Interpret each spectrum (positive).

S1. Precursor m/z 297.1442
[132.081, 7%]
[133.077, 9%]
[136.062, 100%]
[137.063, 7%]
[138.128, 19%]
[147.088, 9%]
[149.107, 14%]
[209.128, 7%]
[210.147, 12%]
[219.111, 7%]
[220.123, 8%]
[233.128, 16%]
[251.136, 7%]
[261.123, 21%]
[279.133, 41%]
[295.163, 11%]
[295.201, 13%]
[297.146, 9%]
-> Best formula C14H20N2O5 as [M+H]+; not identified further. RT = 1.0 min.
Annotated peaks: 132.081 C9H10N+ loss of C5H11NO5 | 133.077 C8H9N2+ loss of C6H12O5 | 138.128 C9H16N+ loss of C5H5NO5 | 149.107 C9H13N2+ loss of C5H8O5 | 209.128 C11H17N2O2+ loss of C3H4O3 | 210.147 C12H20NO2+ loss of C2HNO3 | 219.111 C12H15N2O2+ loss of C2H6O3 | 233.128 C13H17N2O2+ loss of CH2O2 + H2O | 261.123 C14H17N2O3+ loss of 2 H2O | 279.133 C14H19N2O4+ loss of H2O | 297.146 precursor

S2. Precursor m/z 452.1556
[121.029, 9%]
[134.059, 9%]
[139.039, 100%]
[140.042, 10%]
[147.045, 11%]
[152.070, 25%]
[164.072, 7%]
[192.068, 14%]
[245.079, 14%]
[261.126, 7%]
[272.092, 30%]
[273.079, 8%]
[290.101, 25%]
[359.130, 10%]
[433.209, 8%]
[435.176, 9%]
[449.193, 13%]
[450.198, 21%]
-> Composition C21H26NO10+; not identified further. Likely class: Flavonoids. RT = 1.1 min.
Annotated peaks: 121.029 C7H5O2+ | 134.059 C8H8NO+ | 139.039 C7H7O3+ | 147.045 C9H7O2+ | 152.070 C8H10NO2+ | 245.079 C14H13O4+ | 261.126 C19H17O+ loss of C2H9NO9 | 272.092 C15H14NO4+ loss of C6H12O6 | 290.101 C15H16NO5+ loss of C6H10O5 | 359.130 C16H23O9+ loss of C5H3NO

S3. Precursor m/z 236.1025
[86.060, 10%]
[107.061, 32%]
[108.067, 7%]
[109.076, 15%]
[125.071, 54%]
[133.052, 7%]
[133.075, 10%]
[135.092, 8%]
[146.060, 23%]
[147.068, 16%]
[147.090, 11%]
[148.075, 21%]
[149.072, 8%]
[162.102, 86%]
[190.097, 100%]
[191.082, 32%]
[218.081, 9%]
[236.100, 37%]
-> Tentative composition C11H14N3O3+. RT = 1.0 min.
Annotated peaks: 86.060 C4H8NO+ loss of C7H6N2O2 | 107.061 C6H7N2+ loss of C5H7NO3 | 109.076 C6H9N2+ loss of C5H5NO3 | 125.071 C6H9N2O+ loss of C5H5NO2 | 133.075 C8H9N2+ loss of C3H5NO3 | 146.060 C9H8NO+ loss of C2H6N2O2 | 148.075 C9H10NO+ loss of C2H4N2O2 | 149.072 C8H9N2O+ loss of C3H5NO2 | 162.102 C9H12N3+ loss of C2H2O3 | 190.097 C10H12N3O+ loss of CH2O2 | 191.082 C10H11N2O2+ loss of CH3NO | 236.100 precursor

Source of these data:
Organism: Solanum tuberosum
Mass spectrometer: maXis
Preparation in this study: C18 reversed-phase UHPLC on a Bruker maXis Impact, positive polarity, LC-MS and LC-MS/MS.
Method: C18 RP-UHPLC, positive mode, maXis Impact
Data set: Food potato 2018
Accession: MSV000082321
